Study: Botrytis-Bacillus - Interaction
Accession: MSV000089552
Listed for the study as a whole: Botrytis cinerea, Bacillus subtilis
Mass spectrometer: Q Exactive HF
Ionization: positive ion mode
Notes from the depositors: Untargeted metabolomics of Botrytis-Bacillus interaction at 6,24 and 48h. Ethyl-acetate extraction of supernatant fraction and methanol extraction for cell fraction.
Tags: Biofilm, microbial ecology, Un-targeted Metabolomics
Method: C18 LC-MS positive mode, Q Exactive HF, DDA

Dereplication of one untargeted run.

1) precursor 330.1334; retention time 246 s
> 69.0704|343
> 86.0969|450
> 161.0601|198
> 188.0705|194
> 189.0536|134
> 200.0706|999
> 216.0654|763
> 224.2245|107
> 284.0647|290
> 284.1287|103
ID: The ion is C18H20NO5+.
Peak formulas, by exact mass: 69.0704 = C5H9+; 86.0969 = C5H12N+; 161.0601 = C10H9O2+ (C8H11NO3 lost); 188.0705 = C11H10NO2+ (C7H10O3 lost); 200.0706 = C12H10NO2+ (C6H10O3 lost); 216.0654 = C12H10NO3+ (C6H10O2 lost); 284.1287 = C17H18NO3+ (CH2O2 lost)

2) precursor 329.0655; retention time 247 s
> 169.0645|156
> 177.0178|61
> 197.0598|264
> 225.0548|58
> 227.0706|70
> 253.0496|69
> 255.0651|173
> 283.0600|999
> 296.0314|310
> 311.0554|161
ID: Ion C17H13O7+, likely [M+H]+ of C17H12O7; structure open.
Peak formulas, by exact mass: 169.0645 = C12H9O+ (C5H4O6 lost); 177.0178 = C9H5O4+ (C8H8O3 lost); 197.0598 = C13H9O2+ (C4H4O5 lost); 225.0548 = C14H9O3+ (C3H4O4 lost); 227.0706 = C14H11O3+ (C3H2O4 lost); 253.0496 = C15H9O4+ (C2H4O3 lost); 255.0651 = C15H11O4+ (C2H2O3 lost); 283.0600 = C16H11O5+ (CH2O2 lost); 311.0554 = C17H11O6+ (H2O lost)

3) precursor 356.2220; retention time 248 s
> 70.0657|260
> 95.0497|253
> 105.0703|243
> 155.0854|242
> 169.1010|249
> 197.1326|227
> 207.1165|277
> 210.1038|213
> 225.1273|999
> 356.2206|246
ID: The ion is C22H30NO3+.
Peak formulas, by exact mass: 70.0657 = C4H8N+; 95.0497 = C6H7O+; 105.0703 = C8H9+; 155.0854 = C12H11+; 169.1010 = C13H13+ (C9H17NO3 lost); 197.1326 = C15H17+ (C7H13NO3 lost); 207.1165 = C16H15+ (C6H15NO3 lost); 210.1038 = C15H14O+•; 225.1273 = C16H17O+ (C6H13NO2 lost); 356.2206 = C22H30NO3+ (precursor)

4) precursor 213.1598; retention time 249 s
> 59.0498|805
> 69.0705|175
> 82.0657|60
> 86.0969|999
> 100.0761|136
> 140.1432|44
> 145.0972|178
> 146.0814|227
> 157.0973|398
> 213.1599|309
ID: The ion is C11H21N2O2+.
Peak formulas, by exact mass: 59.0498 = C3H7O+ (C8H14N2O lost); 69.0705 = C5H9+ (C6H12N2O2 lost); 82.0657 = C5H8N+ (C6H13NO2 lost); 86.0969 = C5H12N+ (C6H9NO2 lost); 100.0761 = C5H10NO+ (C6H11NO lost); 140.1432 = C9H18N+ (C2H3NO2 lost); 145.0972 = C6H13N2O2+ (C5H8 lost); 157.0973 = C7H13N2O2+ (C4H8 lost); 213.1599 = C11H21N2O2+ (precursor)

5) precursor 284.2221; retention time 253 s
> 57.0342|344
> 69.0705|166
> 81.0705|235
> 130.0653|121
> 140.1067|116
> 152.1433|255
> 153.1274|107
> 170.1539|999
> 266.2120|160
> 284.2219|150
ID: Ion C16H30NO3+, likely [M+H]+ of C16H29NO3; structure open.
Peak formulas, by exact mass: 57.0342 = C3H5O+; 69.0705 = C5H9+; 81.0705 = C6H9+; 130.0653 = C9H8N+ (C7H22O3 lost); 140.1067 = C8H14NO+ (C8H16O2 lost); 152.1433 = C10H18N+ (C6H12O3 lost); 153.1274 = C10H17O+ (C6H13NO2 lost); 170.1539 = C10H20NO+ (C6H10O2 lost); 266.2120 = C16H28NO2+ (H2O lost); 284.2219 = C16H30NO3+ (precursor)

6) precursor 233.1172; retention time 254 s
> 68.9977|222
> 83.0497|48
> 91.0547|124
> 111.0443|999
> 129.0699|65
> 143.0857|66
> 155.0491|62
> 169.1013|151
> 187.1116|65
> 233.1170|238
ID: The ion is C14H17O3+.
Peak formulas, by exact mass: 68.9977 = C3HO2+ (C11H16O lost); 83.0497 = C5H7O+ (C9H10O2 lost); 91.0547 = C7H7+ (C7H10O3 lost); 111.0443 = C6H7O2+ (C8H10O lost); 129.0699 = C10H9+ (C4H8O3 lost); 143.0857 = C11H11+ (C3H6O3 lost); 155.0491 = C11H7O+ (C3H10O2 lost); 169.1013 = C13H13+ (CH2O2 + H2O lost); 187.1116 = C13H15O+ (CH2O2 lost); 233.1170 = C14H17O3+ (precursor)

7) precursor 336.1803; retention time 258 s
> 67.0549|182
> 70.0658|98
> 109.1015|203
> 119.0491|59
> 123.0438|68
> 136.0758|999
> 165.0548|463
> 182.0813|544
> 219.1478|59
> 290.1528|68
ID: Level 3: related to the [M+H]+ ion of 3-hydroxynonanoyl tyrosine, CCCCCCC(O)CC(=O)NC(Cc1ccc(O)cc1)C(=O)O, with -H2 (-2.0157 Da). Formula C18H25NO5, [M+H]+. Probably two fewer hydrogens (one more ring or double bond); the site is not known. The scaffold is a hypothesis.
Peak formulas, by exact mass: 67.0549 = C5H7+; 109.1015 = C8H13+; 119.0491 = C8H7O+; 123.0438 = C7H7O2+; 136.0758 = C8H10NO+; 165.0548 = C9H9O3+ (C9H17NO2 lost); 182.0813 = C9H12NO3+ (C9H14O2 lost)

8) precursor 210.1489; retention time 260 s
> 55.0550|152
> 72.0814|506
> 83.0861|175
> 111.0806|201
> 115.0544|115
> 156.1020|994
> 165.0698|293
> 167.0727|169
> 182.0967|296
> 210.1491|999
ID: The ion is C12H20NO2+.
Peak formulas, by exact mass: 55.0550 = C4H7+ (C8H13NO2 lost); 72.0814 = C4H10N+ (C8H10O2 lost); 83.0861 = C6H11+ (C6H9NO2 lost); 111.0806 = C7H11O+ (C5H9NO lost); 115.0544 = C9H7+ (C3H13NO2 lost); 156.1020 = C8H14NO2+ (C4H6 lost); 210.1491 = C12H20NO2+ (precursor)

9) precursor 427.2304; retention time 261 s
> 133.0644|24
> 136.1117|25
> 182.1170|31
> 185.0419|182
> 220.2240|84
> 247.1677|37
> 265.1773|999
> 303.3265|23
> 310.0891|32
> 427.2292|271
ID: Ion C20H36NaO8+, likely [M+Na]+ of C20H36O8; structure open. Class: Fatty Acyls.
Peak formulas, by exact mass: 185.0419 = C6H10NaO5+; 265.1773 = C14H26NaO3+ (C6H10O5 lost); 427.2292 = C20H36NaO8+ (precursor)

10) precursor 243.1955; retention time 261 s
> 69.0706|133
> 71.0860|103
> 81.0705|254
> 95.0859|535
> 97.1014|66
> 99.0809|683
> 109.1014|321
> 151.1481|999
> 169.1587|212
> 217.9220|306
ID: The ion is C14H27O3+.
Peak formulas, by exact mass: 69.0706 = C5H9+ (C9H18O3 lost); 71.0860 = C5H11+ (C9H16O3 lost); 81.0705 = C6H9+ (C8H18O3 lost); 95.0859 = C7H11+ (C7H16O3 lost); 97.1014 = C7H13+ (C7H14O3 lost); 99.0809 = C6H11O+ (C8H16O2 lost); 109.1014 = C8H13+ (C6H14O3 lost); 151.1481 = C11H19+ (C3H8O3 lost); 169.1587 = C11H21O+ (C3H6O2 lost)

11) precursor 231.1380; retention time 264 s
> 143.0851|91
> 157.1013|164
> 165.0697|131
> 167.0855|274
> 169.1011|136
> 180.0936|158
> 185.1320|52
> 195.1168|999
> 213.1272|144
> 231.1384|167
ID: The ion is C15H19O2+.
Peak formulas, by exact mass: 143.0851 = C11H11+ (C4H8O2 lost); 157.1013 = C12H13+ (C3H6O2 lost); 165.0697 = C13H9+ (C2H10O2 lost); 167.0855 = C13H11+ (C2H8O2 lost); 169.1011 = C13H13+ (C2H6O2 lost); 180.0936 = C14H12+•; 185.1320 = C14H17+ (CH2O2 lost); 195.1168 = C15H15+ (2 H2O lost); 213.1272 = C15H17O+ (H2O lost); 231.1384 = C15H19O2+ (precursor)

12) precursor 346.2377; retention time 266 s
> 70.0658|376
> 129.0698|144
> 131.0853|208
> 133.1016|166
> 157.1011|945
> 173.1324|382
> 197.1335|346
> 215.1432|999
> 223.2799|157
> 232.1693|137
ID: The ion is C21H32NO3+.
Peak formulas, by exact mass: 70.0658 = C4H8N+; 129.0698 = C10H9+; 131.0853 = C10H11+; 133.1016 = C10H13+; 157.1011 = C12H13+ (C9H19NO3 lost); 173.1324 = C13H17+ (C8H15NO3 lost); 197.1335 = C15H17+ (C6H15NO3 lost); 215.1432 = C15H19O+ (C6H13NO2 lost); 232.1693 = C15H22NO+ (C6H10O2 lost)
